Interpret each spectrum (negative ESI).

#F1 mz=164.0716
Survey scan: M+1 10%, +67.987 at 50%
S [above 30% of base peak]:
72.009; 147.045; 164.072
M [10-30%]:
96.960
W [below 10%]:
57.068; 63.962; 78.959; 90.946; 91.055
Composition C9H10NO2-; not identified further. Likely class: Carboxylic acids and derivatives. Confidence 1.00. It comes off at 4.4 min. CE 35.
Peak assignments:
- 72.009 C2H2NO2- (loss of C7H8)
- 91.055 C7H7- (loss of C2H3NO2)
- 147.045 C9H7O2- (loss of NH3)
- 164.072 C9H10NO2- (precursor)

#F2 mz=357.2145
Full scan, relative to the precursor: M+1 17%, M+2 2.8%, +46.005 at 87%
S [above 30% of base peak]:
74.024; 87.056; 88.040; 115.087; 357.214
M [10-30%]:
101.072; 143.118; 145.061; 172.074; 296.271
Ion formula probably C16H29N4O5-. Confidence 0.61. It comes off at 5.9 min. CE 35.
Peak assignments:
- 74.024 C2H4NO2-
- 87.056 C3H7N2O-
- 88.040 C3H6NO2-
- 101.072 C4H9N2O-
- 115.087 C5H11N2O-
- 143.118 C7H15N2O-
- 145.061 C5H9N2O3-
- 357.214 C16H29N4O5- (precursor)

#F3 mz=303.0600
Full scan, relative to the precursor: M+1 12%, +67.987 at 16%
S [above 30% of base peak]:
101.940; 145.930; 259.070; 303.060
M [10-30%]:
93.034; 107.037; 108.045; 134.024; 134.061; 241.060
C12H12N2NaO6-; most likely C12H14N2O6 as [M+Na-2H]-. No structure assigned. Likely class: Carboxylic acids and derivatives. Another ion of the same compound would help confirm this. Confidence 0.93. It comes off at 4.7 min. CE 35.
Peak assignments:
- 93.034 C6H5O-
- 107.037 C6H5NO-•
- 108.045 C6H6NO-
- 134.024 C7H4NO2-
- 134.061 C8H8NO-
- 241.060 C11H10N2NaO3- (loss of CH2O3)
- 259.070 C11H12N2NaO4- (loss of CO2)
- 303.060 C12H12N2NaO6- (precursor)

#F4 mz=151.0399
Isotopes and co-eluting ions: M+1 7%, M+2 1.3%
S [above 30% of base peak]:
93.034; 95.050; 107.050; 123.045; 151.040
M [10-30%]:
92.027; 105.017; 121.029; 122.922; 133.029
C8H7O3-; most likely C8H8O3 as [M-H]-. No structure assigned. Confidence 0.96. It comes off at 5.3 min. CE 35.
Peak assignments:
- 92.027 C6H4O-•
- 93.034 C6H5O- (loss of C2H2O2)
- 95.050 C6H7O- (loss of C2O2)
- 107.050 C7H7O- (loss of CO2)
- 121.029 C7H5O2- (loss of CH2O)
- 123.045 C7H7O2- (loss of CO)
- 133.029 C8H5O2- (loss of H2O)
- 151.040 C8H7O3- (precursor)
Ranked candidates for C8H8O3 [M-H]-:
- O=C(c1ccccc1)C(O)O: 0.13
- 2,3-dihydro-1-benzofuran-2,3-diol, OC1Oc2ccccc2C1O: 0.06
- 3H-2-benzofuran-1,1-diol, OC1(O)OCc2ccccc21: 0.05
- something else: 0.76

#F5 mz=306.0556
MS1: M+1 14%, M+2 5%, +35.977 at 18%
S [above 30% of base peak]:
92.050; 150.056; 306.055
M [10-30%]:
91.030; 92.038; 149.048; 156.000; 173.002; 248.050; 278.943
C13H12N3O4S-; most likely C13H13N3O4S as [M-H]-. No structure assigned. Confidence 0.87. It comes off at 5.7 min. CE 35.
Peak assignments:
- 91.030 C5H3N2-
- 92.038 C5H4N2-•
- 92.050 C6H6N-
- 149.048 C8H7NO2-•
- 150.056 C8H8NO2-
- 156.000 C5H4N2O2S-•
- 173.002 C5H5N2O3S-
- 248.050 C11H10N3O2S- (loss of C2H2O2)
- 306.055 C13H12N3O4S- (precursor)
Ranked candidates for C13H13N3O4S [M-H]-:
- O=C(CO)Nc1ccc(S(=O)(=O)Nc2ccccn2)cc1 (in silico): 0.17
- something else: 0.83

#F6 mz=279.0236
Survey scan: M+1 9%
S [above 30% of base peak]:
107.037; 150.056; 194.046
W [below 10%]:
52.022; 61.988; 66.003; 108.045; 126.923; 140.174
Not annotated. It comes off at 6.6 min. CE 35.

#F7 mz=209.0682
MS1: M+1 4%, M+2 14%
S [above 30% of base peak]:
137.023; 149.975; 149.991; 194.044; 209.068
Not annotated. It comes off at 6.1 min. CE 35.

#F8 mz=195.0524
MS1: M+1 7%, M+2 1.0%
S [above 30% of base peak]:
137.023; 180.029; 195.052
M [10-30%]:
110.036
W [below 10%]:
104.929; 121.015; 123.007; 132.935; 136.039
Composition C7H7N4O3-; not identified further. Confidence 0.99. It comes off at 5.5 min. CE 35.
Peak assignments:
- 110.036 C4H4N3O- (loss of C3H3NO2)
- 137.023 C5H3N3O2-•
- 180.029 C6H4N4O3-•
- 195.052 C7H7N4O3- (precursor)

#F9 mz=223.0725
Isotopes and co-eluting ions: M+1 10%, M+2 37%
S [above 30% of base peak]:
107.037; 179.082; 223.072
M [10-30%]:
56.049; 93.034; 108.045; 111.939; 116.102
C10H11N2O4-; most likely C10H12N2O4 as [M-H]-. No structure assigned. Confidence 0.98. It comes off at 4.4 min. CE 35.
Peak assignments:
- 93.034 C6H5O-
- 107.037 C6H5NO-•
- 108.045 C6H6NO-
- 179.082 C9H11N2O2- (loss of CO2)
- 223.072 C10H11N2O4- (precursor)
Ranked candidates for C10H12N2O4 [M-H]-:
- 5-[[(2R)-2-aminopropanoyl]amino]-2-hydroxybenzoic acid, CC(N)C(=O)Nc1ccc(O)c(C(=O)O)c1: 0.22
- 2-hydroxy-5-[[2-(methylamino)acetyl]amino]benzoic acid, CNCC(=O)Nc1ccc(O)c(C(=O)O)c1: 0.04
- 2-[(5-amino-2-hydroxybenzoyl)amino]propanoic acid, CC(NC(=O)c1cc(N)ccc1O)C(=O)O: 0.03
- something else: 0.71

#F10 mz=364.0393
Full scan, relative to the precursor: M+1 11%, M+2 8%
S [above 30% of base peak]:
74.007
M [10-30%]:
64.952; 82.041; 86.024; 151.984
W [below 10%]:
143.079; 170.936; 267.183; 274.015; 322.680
Level 4: C10H15N5O6S2 | [M-H]-. It comes off at 4.1 min. CE 35.
Peak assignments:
- 64.952 HS2-
- 74.007 C2H4NS-
- 82.041 C3H4N3-
- 86.024 C3H4NO2-
- 151.984 C3H6NO2S2-

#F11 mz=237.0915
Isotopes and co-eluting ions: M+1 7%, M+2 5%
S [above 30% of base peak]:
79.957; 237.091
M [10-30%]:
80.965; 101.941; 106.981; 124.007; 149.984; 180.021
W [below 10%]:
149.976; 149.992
C8H17N2O4S-; most likely C8H18N2O4S as [M-H]-. No structure assigned. Confidence 0.97. It comes off at 3.8 min. CE 35.
Peak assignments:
- 80.965 HO3S-
- 106.981 C2H3O3S-
- 124.007 C2H6NO3S-
- 237.091 C8H17N2O4S- (precursor)
Ranked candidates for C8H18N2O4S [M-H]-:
- NCCCCCC(=O)NCCS(=O)(=O)O (in silico): 0.04
- CCNCCCC(=O)NCCS(=O)(=O)O (in silico): 0.04
- CN(C)CCCC(=O)NCCS(=O)(=O)O (in silico): 0.03
- something else: 0.89

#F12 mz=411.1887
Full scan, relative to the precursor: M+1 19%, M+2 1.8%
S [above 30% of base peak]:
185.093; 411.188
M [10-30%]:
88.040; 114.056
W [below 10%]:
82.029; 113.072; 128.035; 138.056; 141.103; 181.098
C18H27N4O7-; most likely C18H28N4O7 as [M-H]-. No structure assigned. Likely class: Polypeptides. Confidence 1.00. It comes off at 4.1 min. CE 35.
Peak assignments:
- 82.029 C4H4NO-
- 88.040 C3H6NO2-
- 113.072 C5H9N2O-
- 114.056 C5H8NO2-
- 128.035 C5H6NO3-
- 138.056 C7H8NO2-
- 141.103 C7H13N2O-
- 181.098 C9H13N2O2-
- 185.093 C8H13N2O3-
- 411.188 C18H27N4O7- (precursor)
Ranked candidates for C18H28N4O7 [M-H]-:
- CC(NC(=O)C1CCCN1C(=O)C1CCCN1C(=O)C(N)CCC(=O)O)C(=O)O (in silico): 0.10
- CC(NC(=O)C1CCCN1C(=O)C(CCC(=O)O)NC(=O)C1CCCN1)C(=O)O (in silico): 0.08
- something else: 0.82

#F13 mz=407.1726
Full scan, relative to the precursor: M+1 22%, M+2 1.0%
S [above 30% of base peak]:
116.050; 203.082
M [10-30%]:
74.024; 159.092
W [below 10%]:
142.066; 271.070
Composition C22H23N4O4-; not identified further. Likely class: Carboxylic acids and derivatives. Confidence 0.99. It comes off at 5.4 min. CE 35.
Peak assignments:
- 74.024 C2H4NO2-
- 116.050 C8H6N-
- 142.066 C10H8N-
- 159.092 C10H11N2-
- 203.082 C11H11N2O2-

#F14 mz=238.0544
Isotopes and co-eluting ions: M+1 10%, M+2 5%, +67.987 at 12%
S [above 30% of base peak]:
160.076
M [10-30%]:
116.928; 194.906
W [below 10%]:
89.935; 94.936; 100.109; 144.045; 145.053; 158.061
C11H12NO3S-; most likely C11H13NO3S as [M-H]-. No structure assigned. Confidence 0.98. It comes off at 5.4 min. CE 35.
Peak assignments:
- 144.045 C9H6NO- (loss of C2H6O2S)
- 158.061 C10H8NO- (loss of CH4O2S)
- 160.076 C10H10NO- (loss of CH2O2S)

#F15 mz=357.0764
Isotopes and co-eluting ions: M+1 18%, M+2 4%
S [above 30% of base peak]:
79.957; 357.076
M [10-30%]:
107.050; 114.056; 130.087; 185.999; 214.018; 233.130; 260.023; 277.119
C14H17N2O7S-; most likely C14H18N2O7S as [M-H]-. No structure assigned. Likely class: Carboxylic acids and derivatives. Confidence 0.95. It comes off at 5.0 min. CE 35.
Peak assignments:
- 107.050 C7H7O-
- 114.056 C5H8NO2-
- 130.087 C6H12NO2-
- 185.999 C7H6O4S-•
- 214.018 C8H8NO4S-
- 233.130 C13H17N2O2-
- 260.023 C9H10NO6S- (loss of C5H7NO)
- 277.119 C14H17N2O4- (loss of SO3)
- 357.076 C14H17N2O7S- (precursor)
Ranked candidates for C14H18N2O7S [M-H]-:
- NC(Cc1ccc(OS(=O)(=O)O)cc1)C(=O)N1CCCC1C(=O)O (in silico): 0.19
- something else: 0.81

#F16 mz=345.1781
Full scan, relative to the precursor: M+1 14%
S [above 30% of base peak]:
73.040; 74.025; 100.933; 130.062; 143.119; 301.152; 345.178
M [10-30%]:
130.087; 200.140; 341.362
C14H25N4O6-; most likely C14H26N4O6 as [M-H]-. No structure assigned. Likely class: Polypeptides. Confidence 0.93. It comes off at 5.0 min. CE 35.
Peak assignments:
- 73.040 C2H5N2O-
- 74.025 C2H4NO2-
- 130.062 C4H8N3O2-
- 130.087 C6H12NO2-
- 143.119 C7H15N2O-
- 200.140 C9H18N3O2-
- 301.152 C12H21N4O5- (loss of C2H4O)
- 345.178 C14H25N4O6- (precursor)

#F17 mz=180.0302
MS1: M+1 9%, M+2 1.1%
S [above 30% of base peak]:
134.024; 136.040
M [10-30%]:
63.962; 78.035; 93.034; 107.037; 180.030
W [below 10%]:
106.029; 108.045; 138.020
Composition C8H6NO4-; not identified further. Confidence 1.00. It comes off at 6.6 min. CE 35.
Peak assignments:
- 78.035 C5H4N-
- 93.034 C6H5O- (loss of C2HNO3)
- 106.029 C6H4NO- (loss of C2H2O3)
- 107.037 C6H5NO-•
- 108.045 C6H6NO- (loss of C2O3)
- 134.024 C7H4NO2- (loss of CH2O2)
- 136.040 C7H6NO2- (loss of CO2)
- 138.020 C6H4NO3- (loss of C2H2O)
- 180.030 C8H6NO4- (precursor)

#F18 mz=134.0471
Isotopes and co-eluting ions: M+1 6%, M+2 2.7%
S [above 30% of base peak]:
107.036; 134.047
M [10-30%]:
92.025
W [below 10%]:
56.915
Composition C5H4N5-; not identified further. May be an in-source fragment. Confidence 0.92. It comes off at 3.8 min. CE 35.
Peak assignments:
- 92.025 C4H2N3- (loss of CH2N2)
- 107.036 C4H3N4- (loss of HCN)
- 134.047 C5H4N5- (precursor)

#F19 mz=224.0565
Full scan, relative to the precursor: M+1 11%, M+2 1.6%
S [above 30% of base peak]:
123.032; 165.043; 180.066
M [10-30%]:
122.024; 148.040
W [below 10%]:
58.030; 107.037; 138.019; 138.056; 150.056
C10H10NO5-; most likely C10H11NO5 as [M-H]-. No structure assigned. Likely class: Benzene and substituted derivatives. Confidence 1.00. It comes off at 6.6 min. CE 35.
Peak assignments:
- 58.030 C2H4NO-
- 122.024 C6H4NO2-
- 123.032 C6H5NO2-•
- 138.019 C6H4NO3- (loss of C4H6O2)
- 148.040 C8H6NO2- (loss of C2H4O3)
- 150.056 C8H8NO2- (loss of C2H2O3)
- 165.043 C8H7NO3-•
- 180.066 C9H10NO3- (loss of CO2)
Ranked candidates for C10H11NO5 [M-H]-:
- 3-acetamido-4-hydroxy-5-methoxybenzoic acid, COc1cc(C(=O)O)cc(NC(C)=O)c1O: 0.14
- COc1c(O)cc(C(=O)O)cc1NC(C)=O (in silico): 0.07
- COc1cc(O)c(C(=O)O)cc1NC(C)=O (in silico): 0.03
- something else: 0.76

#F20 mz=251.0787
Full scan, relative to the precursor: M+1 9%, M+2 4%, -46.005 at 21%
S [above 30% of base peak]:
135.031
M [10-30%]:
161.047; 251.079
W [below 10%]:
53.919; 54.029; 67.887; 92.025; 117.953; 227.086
Composition C10H11N4O4-; not identified further. Likely class: Purine nucleosides. Confidence 1.00. It comes off at 4.2 min. CE 35.
Peak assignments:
- 92.025 C4H2N3-
- 135.031 C5H3N4O-
- 161.047 C7H5N4O- (loss of C3H6O3)
- 251.079 C10H11N4O4- (precursor)

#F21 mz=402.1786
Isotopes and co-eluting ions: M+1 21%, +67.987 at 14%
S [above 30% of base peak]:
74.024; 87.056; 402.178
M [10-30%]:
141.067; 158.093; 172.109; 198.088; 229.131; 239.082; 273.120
C19H24N5O5-; most likely C19H25N5O5 as [M-H]-. No structure assigned. Likely class: Polypeptides. Confidence 0.99. It comes off at 6.0 min. CE 35.
Peak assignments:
- 74.024 C2H4NO2-
- 87.056 C3H7N2O-
- 141.067 C6H9N2O2-
- 158.093 C6H12N3O2-
- 172.109 C7H14N3O2-
- 198.088 C8H12N3O3-
- 229.131 C9H17N4O3-
- 239.082 C14H11N2O2-
- 273.120 C10H17N4O5-
- 402.178 C19H24N5O5- (precursor)
Ranked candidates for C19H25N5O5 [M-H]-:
- CC(N)C(=O)NC(C)C(=O)NC(Cc1c[nH]c2ccccc12)C(=O)NCC(=O)O (in silico): 0.22
- something else: 0.78

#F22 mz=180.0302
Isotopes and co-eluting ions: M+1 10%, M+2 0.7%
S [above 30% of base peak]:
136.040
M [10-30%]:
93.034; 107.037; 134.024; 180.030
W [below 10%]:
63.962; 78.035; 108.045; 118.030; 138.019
Composition C8H6NO4-; not identified further. Confidence 1.00. It comes off at 6.0 min. CE 35.
Peak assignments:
- 78.035 C5H4N-
- 93.034 C6H5O- (loss of C2HNO3)
- 107.037 C6H5NO-•
- 108.045 C6H6NO- (loss of C2O3)
- 118.030 C7H4NO- (loss of CH2O3)
- 134.024 C7H4NO2- (loss of CH2O2)
- 136.040 C7H6NO2- (loss of CO2)
- 138.019 C6H4NO3- (loss of C2H2O)
- 180.030 C8H6NO4- (precursor)

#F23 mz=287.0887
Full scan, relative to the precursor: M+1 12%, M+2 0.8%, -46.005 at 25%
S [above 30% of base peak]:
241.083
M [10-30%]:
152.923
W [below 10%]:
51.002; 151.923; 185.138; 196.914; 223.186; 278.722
Composition C11H15N2O7-; not identified further. Confidence 0.99. It comes off at 4.6 min. CE 35.
Peak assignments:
- 241.083 C10H13N2O5- (loss of CH2O2)

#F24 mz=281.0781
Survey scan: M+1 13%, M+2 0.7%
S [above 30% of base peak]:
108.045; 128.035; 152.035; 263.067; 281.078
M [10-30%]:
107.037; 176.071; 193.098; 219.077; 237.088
Composition C12H13N2O6-; not identified further. Likely class: Carboxylic acids and derivatives. Confidence 1.00. It comes off at 4.8 min. CE 35.
Peak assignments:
- 107.037 C6H5NO-•
- 108.045 C6H6NO-
- 128.035 C5H6NO3-
- 152.035 C7H6NO3-
- 176.071 C10H10NO2-
- 193.098 C10H13N2O2- (loss of C2O4)
- 219.077 C11H11N2O3- (loss of CH2O3)
- 237.088 C11H13N2O4- (loss of CO2)
- 263.067 C12H11N2O5- (loss of H2O)
- 281.078 C12H13N2O6- (precursor)

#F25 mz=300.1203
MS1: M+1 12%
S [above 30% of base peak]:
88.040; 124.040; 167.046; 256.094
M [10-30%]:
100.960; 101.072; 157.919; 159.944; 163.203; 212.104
C12H18N3O6-; most likely C12H19N3O6 as [M-H]-. No structure assigned. Confidence 0.92. It comes off at 4.2 min. CE 35.
Peak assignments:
- 88.040 C3H6NO2-
- 101.072 C4H9N2O-
- 124.040 C6H6NO2-
- 167.046 C7H7N2O3-
- 212.104 C9H14N3O3- (loss of C3H4O3)
- 256.094 C10H14N3O5- (loss of C2H4O)
Ranked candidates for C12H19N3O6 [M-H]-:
- CC(NC(=O)C(NC(=O)C1CCC(=O)N1)C(C)O)C(=O)O (in silico): 0.13
- something else: 0.87

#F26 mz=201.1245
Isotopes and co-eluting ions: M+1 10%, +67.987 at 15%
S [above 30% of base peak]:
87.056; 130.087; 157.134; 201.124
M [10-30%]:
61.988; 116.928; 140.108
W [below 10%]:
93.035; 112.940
Composition C9H17N2O3-; not identified further. Likely class: Carboxylic acids and derivatives. Confidence 1.00. It comes off at 4.7 min. CE 35.
Peak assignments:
- 87.056 C3H7N2O-
- 93.035 C6H5O-
- 130.087 C6H12NO2- (loss of C3H5NO)
- 140.108 C8H14NO- (loss of CH3NO2)
- 157.134 C8H17N2O- (loss of CO2)
- 201.124 C9H17N2O3- (precursor)

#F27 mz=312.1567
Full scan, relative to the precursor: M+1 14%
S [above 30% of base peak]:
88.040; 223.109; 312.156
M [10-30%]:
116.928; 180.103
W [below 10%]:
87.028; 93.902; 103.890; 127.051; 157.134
Ion formula probably C14H22N3O5-. Confidence 0.57. It comes off at 6.6 min. CE 35.
Peak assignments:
- 88.040 C3H6NO2-
- 127.051 C5H7N2O2-
- 157.134 C8H17N2O-
- 180.103 C10H14NO2-
- 223.109 C11H15N2O3- (loss of C3H7NO2)
- 312.156 C14H22N3O5- (precursor)

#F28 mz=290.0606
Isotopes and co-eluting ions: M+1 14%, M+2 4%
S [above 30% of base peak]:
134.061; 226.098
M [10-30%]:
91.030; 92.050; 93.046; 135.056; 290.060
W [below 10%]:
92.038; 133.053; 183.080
Composition C13H12N3O3S-; not identified further. Likely class: Benzene and substituted derivatives. Confidence 1.00. It comes off at 6.4 min. CE 35.
Peak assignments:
- 91.030 C5H3N2-
- 92.050 C6H6N-
- 93.046 C5H5N2-
- 134.061 C8H8NO-
- 135.056 C7H7N2O-
- 226.098 C13H12N3O- (loss of O2S)
- 290.060 C13H12N3O3S- (precursor)

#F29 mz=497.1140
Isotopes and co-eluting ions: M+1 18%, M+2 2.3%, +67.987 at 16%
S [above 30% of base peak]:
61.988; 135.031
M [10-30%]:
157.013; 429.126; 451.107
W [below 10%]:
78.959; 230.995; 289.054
Composition C17H22N4NaO12-; not identified further. Likely class: Purine nucleosides. Another ion of the same compound would help confirm this. Confidence 0.95. It comes off at 4.2 min. CE 35.
Peak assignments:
- 135.031 C5H3N4O-
- 289.054 C10H10N4NaO5-
- 429.126 C16H21N4O10- (loss of CHNaO2)
- 451.107 C16H20N4NaO10- (loss of CH2O2)

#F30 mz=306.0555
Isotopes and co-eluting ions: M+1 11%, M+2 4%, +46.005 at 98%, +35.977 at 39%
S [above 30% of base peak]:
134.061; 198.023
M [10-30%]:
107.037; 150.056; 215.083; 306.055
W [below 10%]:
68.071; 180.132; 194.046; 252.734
Composition C13H12N3O4S-; not identified further. Likely class: Benzene and substituted derivatives. Confidence 0.99. It comes off at 6.7 min. CE 35.
Peak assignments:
- 107.037 C6H5NO-•
- 134.061 C8H8NO-
- 150.056 C8H8NO2-
- 194.046 C9H8NO4-
- 198.023 C8H8NO3S-
- 215.083 C12H11N2O2- (loss of CHNO2S)
- 306.055 C13H12N3O4S- (precursor)

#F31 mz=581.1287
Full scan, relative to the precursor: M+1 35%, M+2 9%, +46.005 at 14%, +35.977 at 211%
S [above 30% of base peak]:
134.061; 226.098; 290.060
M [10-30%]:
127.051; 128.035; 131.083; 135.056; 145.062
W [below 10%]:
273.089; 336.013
Composition C26H25N6O6S2-; not identified further. Likely class: Benzene and substituted derivatives. Another ion of the same compound would help confirm this. Confidence 0.93. It comes off at 6.5 min. CE 35.
Peak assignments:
- 127.051 C5H7N2O2-
- 128.035 C5H6NO3-
- 131.083 C5H11N2O2-
- 134.061 C8H8NO-
- 135.056 C7H7N2O-
- 145.062 C5H9N2O3-
- 273.089 C15H9N6-

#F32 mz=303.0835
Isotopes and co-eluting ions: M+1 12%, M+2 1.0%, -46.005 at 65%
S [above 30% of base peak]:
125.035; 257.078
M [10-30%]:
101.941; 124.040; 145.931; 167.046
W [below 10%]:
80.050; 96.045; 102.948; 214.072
Composition C11H15N2O8-; not identified further. Likely class: Pyrimidine nucleosides. Confidence 1.00. It comes off at 4.2 min. CE 35.
Peak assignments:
- 80.050 C5H6N-
- 96.045 C5H6NO-
- 124.040 C6H6NO2-
- 125.035 C5H5N2O2-
- 167.046 C7H7N2O3-
- 214.072 C9H12NO5- (loss of C2H3NO3)
- 257.078 C10H13N2O6- (loss of CH2O2)

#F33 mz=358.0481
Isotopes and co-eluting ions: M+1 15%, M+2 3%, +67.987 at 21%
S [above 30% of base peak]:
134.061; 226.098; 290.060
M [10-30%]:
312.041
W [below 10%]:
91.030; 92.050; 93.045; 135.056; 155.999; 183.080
Composition C14H13N3NaO5S-; not identified further. Likely class: Benzene and substituted derivatives. Another ion of the same compound would help confirm this. Confidence 0.98. It comes off at 6.4 min. CE 35.
Peak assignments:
- 91.030 C5H3N2-
- 92.050 C6H6N-
- 93.045 C5H5N2-
- 134.061 C8H8NO-
- 135.056 C7H7N2O-
- 226.098 C13H12N3O-
- 290.060 C13H12N3O3S- (loss of CHNaO2)
- 312.041 C13H11N3NaO3S- (loss of CH2O2)

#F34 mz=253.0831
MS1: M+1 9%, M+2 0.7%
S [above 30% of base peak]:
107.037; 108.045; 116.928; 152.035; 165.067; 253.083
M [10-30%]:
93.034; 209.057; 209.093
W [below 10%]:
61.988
C11H13N2O5-; most likely C11H14N2O5 as [M-H]-. No structure assigned. Confidence 1.00. It comes off at 4.5 min. CE 35.
Peak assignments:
- 93.034 C6H5O-
- 107.037 C6H5NO-•
- 108.045 C6H6NO-
- 152.035 C7H6NO3-
- 165.067 C8H9N2O2- (loss of C3H4O3)
- 209.057 C9H9N2O4- (loss of C2H4O)
- 209.093 C10H13N2O3- (loss of CO2)
- 253.083 C11H13N2O5- (precursor)
Ranked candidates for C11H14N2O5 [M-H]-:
- CC(O)C(N)C(=O)Nc1ccc(O)c(C(=O)O)c1 (in silico): 0.22
- something else: 0.78

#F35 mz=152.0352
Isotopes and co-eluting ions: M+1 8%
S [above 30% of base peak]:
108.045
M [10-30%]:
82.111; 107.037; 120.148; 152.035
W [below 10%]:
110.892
C7H6NO3-; most likely C7H7NO3 as [M-H]-. No structure assigned. Confidence 0.99. It comes off at 5.5 min. CE 35.
Peak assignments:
- 107.037 C6H5NO-•
- 108.045 C6H6NO- (loss of CO2)
- 152.035 C7H6NO3- (precursor)
Ranked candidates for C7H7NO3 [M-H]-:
- 5-Aminosalicylic acid, Nc1ccc(O)c(C(=O)O)c1: 0.30
- 3-amino-4-hydroxybenzoic acid, Nc1cc(C(=O)O)ccc1O: 0.06
- something else: 0.64

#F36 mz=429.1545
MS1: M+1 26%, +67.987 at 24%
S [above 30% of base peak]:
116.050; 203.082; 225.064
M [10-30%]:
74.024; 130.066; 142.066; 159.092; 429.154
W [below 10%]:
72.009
Composition C22H22N4NaO4-; not identified further. Another ion of the same compound would help confirm this. Confidence 0.97. It comes off at 5.4 min. CE 35.
Peak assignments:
- 74.024 C2H4NO2-
- 116.050 C8H6N-
- 130.066 C9H8N-
- 142.066 C10H8N-
- 159.092 C10H11N2-
- 203.082 C11H11N2O2-
- 225.064 C11H10N2NaO2-
- 429.154 C22H22N4NaO4- (precursor)

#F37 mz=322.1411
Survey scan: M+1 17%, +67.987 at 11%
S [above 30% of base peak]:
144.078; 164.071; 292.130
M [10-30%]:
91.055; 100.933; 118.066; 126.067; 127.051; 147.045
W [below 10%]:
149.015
C15H20N3O5-; most likely C15H21N3O5 as [M-H]-. No structure assigned. Likely class: Polypeptides. Confidence 0.98. It comes off at 5.8 min. CE 35.
Peak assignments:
- 91.055 C7H7-
- 118.066 C8H8N-
- 126.067 C5H8N3O-
- 127.051 C5H7N2O2-
- 144.078 C5H10N3O2-
- 147.045 C9H7O2-
- 164.071 C9H10NO2-
- 292.130 C14H18N3O4- (loss of CH2O)
Ranked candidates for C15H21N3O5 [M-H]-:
- Ala-Ser-Phe, CC(N)C(=O)NC(CO)C(=O)NC(Cc1ccccc1)C(=O)O: 0.48
- Ser-Ala-Phe, CC(NC(=O)C(N)CO)C(=O)NC(Cc1ccccc1)C(=O)O: 0.05
- something else: 0.47

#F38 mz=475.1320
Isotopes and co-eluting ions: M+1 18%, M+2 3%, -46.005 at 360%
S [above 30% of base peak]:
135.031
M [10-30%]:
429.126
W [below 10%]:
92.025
Composition C17H23N4O12-; not identified further. Likely class: Purine nucleosides. Confidence 0.99. It comes off at 4.2 min. CE 35.
Peak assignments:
- 135.031 C5H3N4O-
- 429.126 C16H21N4O10- (loss of CH2O2)

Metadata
Source: Homo sapiens
MS platform: Thermo Fusion Tribrid Orbitrap
Treatment: before FMT-AID
Material: colon biopsy
Clinical group: ulcerative colitis
This injection: sample source: Biopsy; chromatography: Reversed phase; ACQUITY UPLC CSH C18 (100 x 1 mm, 1.7 um)
Study: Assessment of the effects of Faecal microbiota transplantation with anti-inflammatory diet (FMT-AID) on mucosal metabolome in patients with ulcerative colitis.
